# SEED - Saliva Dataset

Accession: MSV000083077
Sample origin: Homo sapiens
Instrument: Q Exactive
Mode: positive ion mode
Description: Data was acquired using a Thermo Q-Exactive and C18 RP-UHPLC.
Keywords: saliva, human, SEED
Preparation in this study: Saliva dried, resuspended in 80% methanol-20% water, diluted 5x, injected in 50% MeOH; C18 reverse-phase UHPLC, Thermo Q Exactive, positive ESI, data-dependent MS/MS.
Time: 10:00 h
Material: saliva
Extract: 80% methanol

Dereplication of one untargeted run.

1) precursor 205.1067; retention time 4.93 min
+++ (50-100%): 95.049 [C6H7O+],99.044 [C5H7O2+],155.070 [C8H11O3+ (CH6O2 lost)]. ++ (15-50%): 71.049 [C4H7O+],75.044 [C3H7O2+],81.033 [C5H5O+],113.964,125.060 [C7H9O2+ (C2H8O3 lost)],127.075 [C7H11O2+ (C2H6O3 lost)],131.974. + (0-15%): 53.039,67.055 [C5H7+],87.044 [C4H7O2+],97.028,97.065 [C6H9O+],101.060 [C5H9O2+],109.029 [C6H5O2+ (C3H12O3 lost)],111.044 [C6H7O2+ (C3H10O3 lost)],128.951,141.054 [C7H9O3+ (C2H8O2 lost)],173.081 [C8H13O4+ (CH4O lost)],176.971.
Interpretation: Composition C9H17O5+; not identified further. (p = 0.99)

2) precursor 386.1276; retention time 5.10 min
+++ (50-100%): 386.128 [C18H20N5O3S+ precursor]. ++ (15-50%): 229.108 [C12H13N4O+],230.116 [C12H14N4O+•],231.123 [C12H15N4O+]. + (0-15%): 92.050 [C6H6N+],106.065 [C7H8N+],108.044 [C6H6NO+],109.028,110.908,156.011 [C6H6NO2S+],170.000,215.091,277.861,320.150.
Interpretation: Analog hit: Sulfapyrazole | Cc1cc(NS(=O)(=O)c2ccc(N)cc2)n(-c2ccccc2)n1 | [M+H]+ | delta +57.0215 | +C2H3NO. Formula C18H19N5O3S, [M+H]+. The scaffold is a hypothesis.

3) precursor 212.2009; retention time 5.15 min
+++ (50-100%): 212.202 [C13H26NO+ precursor]. ++ (15-50%): 88.076 [C4H10NO+]. + (0-15%): 57.071 [C4H9+],67.888,69.071 [C5H9+],81.070 [C6H9+],83.086 [C6H11+],88.953,95.085 [C7H11+],147.990,149.059,197.963.
Interpretation: Likely formula C13H25NO ([M+H]+, ion C13H26NO+). (p = 0.96)

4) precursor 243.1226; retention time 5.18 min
+++ (50-100%): 59.050 [C3H7O+],243.122 [C12H19O5+ precursor]. ++ (15-50%): 103.075 [C5H11O2+],109.028 [C6H5O2+],141.055 [C7H9O3+],185.081 [C9H13O4+ (C3H6O lost)]. + (0-15%): 51.985,67.055,75.956,79.899,81.034 [C5H5O+],84.960,97.065 [C6H9O+],125.059,127.039,131.974,139.038 [C7H7O3+],140.046,159.969,177.979,206.064.
Interpretation: Composition C12H19O5+; not identified further. (p = 0.99)

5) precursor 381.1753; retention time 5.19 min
+++ (50-100%): 155.070 [C8H11O3+]. ++ (15-50%): 95.049 [C6H7O+],99.044 [C5H7O2+]. + (0-15%): 59.050,69.034,71.049,75.044 [C3H7O2+],81.034 [C5H5O+],85.029 [C4H5O2+],87.044,97.029,97.065,109.028 [C6H5O2+],111.044,113.060 [C6H9O2+],125.060 [C7H9O2+],127.039 [C6H7O3+],127.075 [C7H11O2+],141.055 [C7H9O3+],156.074,159.065 [C7H11O4+],173.081 [C8H13O4+].
Interpretation: Composition C16H29O10+; not identified further. (p = 0.98).
Candidates for C16H30O11 [M+H-H2O]+, with the chance of each: COCC1OC(OC2C(COC)OC(O)C(OC)C2O)C(OC)C(O)C1O, p=30%; COCC1OC(OC2C(COC)OC(O)C(O)C2OC)C(O)C(OC)C1O, p=12%; none of these, p=58%

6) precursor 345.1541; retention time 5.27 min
+++ (50-100%): 95.049 [C6H7O+],99.044 [C5H7O2+],141.055 [C7H9O3+],155.070 [C8H11O3+]. ++ (15-50%): 75.044 [C3H7O2+],109.029 [C6H5O2+],111.044 [C6H7O2+],113.060 [C6H9O2+],125.060 [C7H9O2+],127.076 [C7H11O2+]. + (0-15%): 81.033 [C5H5O+],81.097,85.028 [C4H5O2+],101.060 [C5H9O2+],123.998,139.039 [C7H7O3+],159.933,160.974,164.078,338.661.
Interpretation: Composition C16H25O8+; not identified further. (p = 0.93)

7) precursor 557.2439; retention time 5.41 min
+++ (50-100%): 155.070 [C8H11O3+]. ++ (15-50%): 95.049 [C6H7O+],99.044 [C5H7O2+],141.055 [C7H9O3+]. + (0-15%): 59.050,71.049,75.044 [C3H7O2+],81.034 [C5H5O+],85.028 [C4H5O2+],87.044,97.064,109.028 [C6H5O2+],111.044,113.059,125.060 [C7H9O2+],127.039 [C6H7O3+],127.075 [C7H11O2+],156.073,159.066 [C7H11O4+],173.081 [C8H13O4+],422.921,525.363.
Interpretation: Composition C23H41O15+; not identified further. (p = 0.97)

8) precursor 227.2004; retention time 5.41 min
+++ (50-100%): 57.070 [C4H9+],69.070 [C5H9+],83.086 [C6H11+],95.086 [C7H11+],97.101 [C7H13+],163.941,191.179 [C14H23+ (2 H2O lost)]. ++ (15-50%): 55.055 [C4H7+],71.086 [C5H11+],81.070 [C6H9+],84.960,93.070 [C7H9+],107.086 [C8H11+],109.101 [C8H13+],119.975,121.102 [C9H13+],123.117 [C9H15+],128.951,135.117,149.133 [C11H17+ (C3H10O2 lost)],163.965,181.951.
Interpretation: Composition C14H27O2+; not identified further. (p = 1.00)

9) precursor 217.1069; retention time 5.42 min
+++ (50-100%): 59.050 [C3H7O+]. ++ (15-50%): 81.034 [C5H5O+],109.028 [C6H5O2+],113.060 [C6H9O2+],141.055 [C7H9O3+ (C3H8O2 lost)],176.972,217.106 [C10H17O5+ precursor]. + (0-15%): 53.039,55.055,71.049 [C4H7O+],75.044,80.948,83.049,99.044 [C5H7O2+],111.044 [C6H7O2+],125.060,127.038,128.951,143.071 [C7H11O3+ (C3H6O2 lost)],159.065 [C7H11O4+ (C3H6O lost)],168.958,194.983.
Interpretation: Composition C10H17O5+; not identified further. (p = 0.93)

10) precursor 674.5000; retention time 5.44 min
+++ (50-100%): 59.050 [C3H7O+]. ++ (15-50%): 89.060 [C4H9O2+ (piece *COC(C)CO)],117.091 [C6H13O2+]. + (0-15%): 57.034 [C3H5O+],91.955,97.100 [C7H13+],102.917,111.117 [C8H15+],133.086 [C6H13O3+],175.133 [C9H19O3+],233.173.
Interpretation: PPG (11), CC(O)COC(C)COC(C)COC(C)COC(C)COC(C)COC(C)COC(C)COC(C)COC(C)COC(C)CO; C33H68O12, [M+NH4]+. No standard was run. Likely class: Organooxygen compounds. (p = 0.91).
Candidates for C33H68O12 [M+NH4]+, with the chance of each: PPG (11), CC(O)COC(C)COC(C)COC(C)COC(C)COC(C)COC(C)COC(C)COC(C)COC(C)COC(C)CO, p=91%; none of these, p=9%

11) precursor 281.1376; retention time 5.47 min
+++ (50-100%): 107.086 [C8H11+],135.080 [C9H11O+]. ++ (15-50%): 69.034 [C4H5O+]. + (0-15%): 55.055,57.034 [C3H5O+],61.029 [C2H5O2+],71.049,73.029,81.034 [C5H5O+],83.049 [C5H7O+],85.028 [C4H5O2+],87.044,91.039 [C3H7O3+],91.054,99.044,105.070,108.089,111.044 [C6H7O2+],119.086 [C9H11+],129.055 [C6H9O3+],136.084,147.065 [C6H11O4+].
Interpretation: Composition C15H21O5+; not identified further. (p = 1.00).
Candidates for C15H22O6 [M+H-H2O]+, with the chance of each: Cc1ccc(C2OC(CO)C(O)C(C(O)CO)O2)cc1C, p=27%; Cc1ccc(C2OCC(O)C(C(O)C(O)CO)O2)cc1C, p=9%; Cc1ccc(C2OCC(O)C(C(O)C(O)CO)O2)c(C)c1, p=7%; none of these, p=57%

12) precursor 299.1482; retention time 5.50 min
+++ (50-100%): 69.034 [C4H5O+],107.086 [C8H11+],135.080 [C9H11O+]. ++ (15-50%): 83.049 [C5H7O+],85.029 [C4H5O2+],111.044 [C6H7O2+],129.055 [C6H9O3+],147.065 [C6H11O4+]. + (0-15%): 55.018,55.055,57.034 [C3H5O+],61.029 [C2H5O2+],71.050 [C4H7O+],81.034 [C5H5O+],87.044 [C4H7O2+],91.054,99.044 [C5H7O2+],103.039 [C4H7O3+],109.028 [C6H5O2+],119.086 [C9H11+],136.084,165.076 [C6H13O5+].
Interpretation: Likely formula C15H22O6 ([M+H]+, ion C15H23O6+). (p = 0.98).
Candidates for C15H22O6 [M+H]+, with the chance of each: Cc1ccc(C2OCC(O)C(C(O)C(O)CO)O2)cc1C, p=14%; Cc1ccc(C2OC(CO)C(O)C(C(O)CO)O2)cc1C, p=11%; Cc1ccc(C2OCC(O)C(C(O)C(O)CO)O2)c(C)c1, p=5%; none of these, p=70%

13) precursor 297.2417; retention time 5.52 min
+++ (50-100%): 81.070 [C6H9+],95.086 [C7H11+],232.928,279.232 [C18H31O2+ (H2O lost)]. ++ (15-50%): 67.055 [C5H7+],69.070 [C5H9+],71.049 [C4H7O+],83.086 [C6H11+],93.070 [C7H9+],97.101 [C7H13+],107.086 [C8H11+],109.101 [C8H13+],121.101 [C9H13+],135.117 [C10H15+],204.934,250.938,261.221 [C18H29O+ (2 H2O lost)],297.241 [C18H33O3+ precursor]. + (0-15%): 57.070 [C4H9+],84.960,123.117 [C9H15+],161.132 [C12H17+].
Interpretation: Composition C18H33O3+; not identified further. (p = 1.00)

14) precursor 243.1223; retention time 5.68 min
+++ (50-100%): 59.050 [C3H7O+],243.123 [C12H19O5+ precursor]. ++ (15-50%): 103.075 [C5H11O2+],109.029 [C6H5O2+],141.055 [C7H9O3+],185.080 [C9H13O4+ (C3H6O lost)]. + (0-15%): 51.049,67.055,79.054,95.049,95.085,97.064,99.044,125.059 [C7H9O2+],131.974,139.039 [C7H7O3+],159.142,177.980,178.976,179.980,208.090,227.075.
Interpretation: Composition C12H19O5+; not identified further. (p = 0.99)

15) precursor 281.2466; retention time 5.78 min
+++ (50-100%): 69.070 [C5H9+],81.070 [C6H9+],83.086 [C6H11+],95.085 [C7H11+],97.101 [C7H13+],133.065. ++ (15-50%): 55.055 [C4H7+],57.070 [C4H9+],67.055 [C5H7+],71.086 [C5H11+],93.070 [C7H9+],107.085 [C8H11+],109.101 [C8H13+],111.117 [C8H15+],121.101 [C9H13+],123.117 [C9H15+],133.101 [C10H13+],147.117 [C11H15+]. + (0-15%): 105.070 [C8H9+],119.085 [C9H11+],161.132,245.226 [C18H29+ (2 H2O lost)].
Interpretation: Composition C18H33O2+; not identified further. Likely class: Fatty Acyls. (p = 1.00)

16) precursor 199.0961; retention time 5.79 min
+++ (50-100%): 59.050 [C3H7O+],141.055 [C7H9O3+ (C3H6O lost)],199.096 [C10H15O4+ precursor]. ++ (15-50%): 109.028 [C6H5O2+ (C4H10O2 lost)],128.951,146.961. + (0-15%): 55.935,74.097,81.034 [C5H5O+],88.969,95.049 [C6H7O+],97.065,113.060 [C6H9O2+ (C4H6O2 lost)],115.964,125.003,125.060 [C7H9O2+ (C3H6O2 lost)],129.979,135.945,139.039 [C7H7O3+ (C3H8O lost)],140.047 [C7H8O3+•],153.956,158.961.
Interpretation: Composition C10H15O4+; not identified further. (p = 0.99)

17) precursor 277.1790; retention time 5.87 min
+++ (50-100%): 147.044 [C9H7O2+],165.055 [C9H9O3+]. ++ (15-50%): 57.070 [C4H9+],203.107 [C13H15O2+ (C4H10O lost)],221.116 [C13H17O3+ (C4H8 lost)]. + (0-15%): 87.121,213.925,259.168 [C17H23O2+ (H2O lost)].
Interpretation: Composition C17H25O3+; not identified further. Likely class: Cinnamic acids and derivatives. (p = 1.00)

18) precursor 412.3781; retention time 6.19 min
+++ (50-100%): 255.232 [C16H31O2+],312.289 [C19H38NO2+],412.378 [C25H50NO3+ precursor]. ++ (15-50%): 62.060 [C2H8NO+],102.091 [C5H12NO+]. + (0-15%): 57.070 [C4H9+],81.070,83.086,84.081 [C5H10N+],85.065 [C5H9O+],95.085,123.117 [C9H15+],128.106,155.070,184.169,256.235,272.258 [C16H34NO2+],313.292.
Interpretation: Likely formula C25H49NO3 ([M+H]+, ion C25H50NO3+). Likely class: Fatty Acyls. (p = 0.89).
Candidates for C25H49NO3 [M+H]+, with the chance of each: CCCCCCCCCCCCCC(=O)OCCN1C(C)(C)CC(O)CC1(C)C (in silico), p=18%; none of these, p=82%

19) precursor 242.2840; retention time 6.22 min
+++ (50-100%): 242.284 [C16H36N+ precursor]. ++ (15-50%): 57.070 [C4H9+],71.086 [C5H11+],85.101 [C6H13+]. + (0-15%): 59.050,80.948,101.102,103.075,109.028,115.979,127.039,131.974,141.055,149.985,159.970,177.979,185.081.
Interpretation: Composition C16H36N+; not identified further. Likely class: Organonitrogen compounds. (p = 1.00)

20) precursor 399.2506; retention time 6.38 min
+++ (50-100%): 57.070 [C4H9+ (piece *CCCC)],199.073 [C6H16O5P+]. ++ (15-50%): 55.055 [C4H7+],71.086 [C5H11+],83.086 [C6H11+],101.096 [C6H13O+ (piece *CCOCCCC)],299.161 [C12H28O6P+ (piece *OP(=O)(OCCOCCCC)OCCOCCCC)]. + (0-15%): 80.948,81.062,85.101 [C6H13+],98.984 [H4O4P+],101.060 [C5H9O2+],111.044 [C6H7O2+],116.866,125.000 [C2H6O4P+],129.055 [C6H9O3+],143.011 [C2H8O5P+],147.065 [C6H11O4+],370.726.
Interpretation: Tri(butoxyethyl)phosphate, CCCCOCCOP(=O)(OCCOCCCC)OCCOCCCC; C18H39O7P, [M+H]+. No standard was run. Likely class: Organic phosphoric acids and derivatives. (p = 0.94).
Candidates for C18H39O7P [M+H]+, with the chance of each: Tri(butoxyethyl)phosphate, CCCCOCCOP(=O)(OCCOCCCC)OCCOCCCC, p=94%; none of these, p=6%

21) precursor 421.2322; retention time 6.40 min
+++ (50-100%): 421.233 [C18H39NaO7P+ precursor]. ++ (15-50%): 146.982 [C2H5NaO4P+],321.143 [C12H27NaO6P+]. + (0-15%): 54.962,77.030,141.088 [C6H14NaO2+],203.044 [C6H13NaO4P+],221.055 [C6H15NaO5P+],322.149,335.033.
Interpretation: Likely formula C18H39O7P ([M+Na]+, ion C18H39NaO7P+). Likely class: Organic phosphoric acids and derivatives. (p = 1.00).
Candidates for C18H39O7P [M+Na]+, with the chance of each: Tri(butoxyethyl)phosphate, CCCCOCCOP(=O)(OCCOCCCC)OCCOCCCC, p=17%; none of these, p=83%

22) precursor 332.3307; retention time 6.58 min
+++ (50-100%): 332.331 [C23H42N+ precursor]. ++ (15-50%): 58.066 [C3H8N+],91.054 [C7H7+],149.060,240.268 [C16H34N+ (C7H8 lost)]. + (0-15%): 153.199,167.956,268.873.
Interpretation: Benzyl-dimethyl-tetradecylammonium, CCCCCCCCCCCCCC[N+](C)(C)Cc1ccccc1 or a close isomer (C23H42N, [M]+). Likely class: Benzene and substituted derivatives. (p = 0.98).
Candidates for C23H42N [M]+, with the chance of each: Benzyl-dimethyl-tetradecylammonium, CCCCCCCCCCCCCC[N+](C)(C)Cc1ccccc1, p=98%; none of these, p=2%

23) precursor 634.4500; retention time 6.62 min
+++ (50-100%): 89.060 [C4H9O2+ (piece *CCOCCO)],133.086 [C6H13O3+ (piece *CCOCCOCCO)]. ++ (15-50%): 71.086 [C5H11+ (piece *CCCCC)],247.206 [C17H27O+ (piece *CCOc1ccc(CCCCCCCCC)cc1)],291.233 [C19H31O2+ (piece *CCOCCOc1ccc(CCCCCCCCC)cc1)]. + (0-15%): 51.006,57.070 [C4H9+ (piece *CCCC)],61.940,75.884,85.101 [C6H13+ (piece *CCCCCC)],87.044 [C4H7O2+],95.856,121.065 [C8H9O+],165.091 [C10H13O2+],177.112 [C8H17O4+ (piece *CCOCCOCCOCCO)],312.142,335.258 [C21H35O3+ (piece *CCOCCOCCOc1ccc(CCCCCCCCC)cc1)],617.423 [C33H61O10+ (NH3 lost)].
Interpretation: Putatively Nonoxynol-9 (C33H60O10, [M+NH4]+): CCCCCCCCCc1ccc(OCCOCCOCCOCCOCCOCCOCCOCCOCCO)cc1. Compound class: Phenol ethers.

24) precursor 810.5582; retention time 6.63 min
+++ (50-100%): 89.060 [C4H9O2+],133.086 [C6H13O3+]. ++ (15-50%): 71.086 [C5H11+],85.101 [C6H13+],87.044 [C4H7O2+],177.112 [C8H17O4+],247.206 [C17H27O+],291.232 [C19H31O2+]. + (0-15%): 57.070 [C4H9+],91.054 [C7H7+],121.065 [C8H9O+],131.071 [C6H11O3+],147.080 [C10H11O+],149.097 [C10H13O+],150.938,315.154,348.969,429.942,473.228,633.568 [C37H77O7+],718.874.
Interpretation: Likely formula C41H76O14 ([M+NH4]+, ion C41H80NO14+). Likely class: Phenol ethers. (p = 0.93).
Candidates for C41H76O14 [M+NH4]+, with the chance of each: CCCCCCCCCc1ccc(OCCOCCOCCOCCOCCOCCOCCOCCOCCOCCOCCOCCOCCO)cc1, p=46%; CCCCCCC(C)(C)c1ccc(OCCOCCOCCOCCOCCOCCOCCOCCOCCOCCOCCOCCOCCO)cc1, p=7%; CCC(C)CCC(CC)c1ccc(OCCOCCOCCOCCOCCOCCOCCOCCOCCOCCOCCOCCOCCO)cc1, p=5%; CCCCCC(C)(CC)c1ccc(OCCOCCOCCOCCOCCOCCOCCOCCOCCOCCOCCOCCOCCO)cc1, p=4%; none of these, p=38%

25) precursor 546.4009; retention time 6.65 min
+++ (50-100%): 89.060,133.086. ++ (15-50%): 57.070 [C4H9+],71.086 [C5H11+],121.065 [C8H9O+],165.091 [C10H13O2+],247.206 [C17H27O+],291.231 [C19H31O2+],403.233 [C20H35O8+],529.372 [C29H53O8+ (NH3 lost)]. + (0-15%): 85.101 [C6H13+],87.044 [C4H7O2+],90.007,147.080 [C10H11O+],162.083,167.986,177.112,209.117 [C12H17O3+],211.134 [C12H19O3+],335.258,463.973,502.815.
Interpretation: Likely formula C29H52O8 ([M+NH4]+, ion C29H56NO8+). Likely class: Phenol ethers. (p = 0.96).
Candidates for C29H52O8 [M+NH4]+, with the chance of each: CCCCCCCCCc1ccc(OCCOCCOCCOCCOCCOCCOCCO)cc1, p=49%; CCCCCCC(C)(C)c1ccc(OCCOCCOCCOCCOCCOCCOCCO)cc1, p=6%; CCC(C)CCC(CC)c1ccc(OCCOCCOCCOCCOCCOCCOCCO)cc1, p=5%; CC(C)CCCCCCc1ccc(OCCOCCOCCOCCOCCOCCOCCO)cc1, p=3%; none of these, p=37%
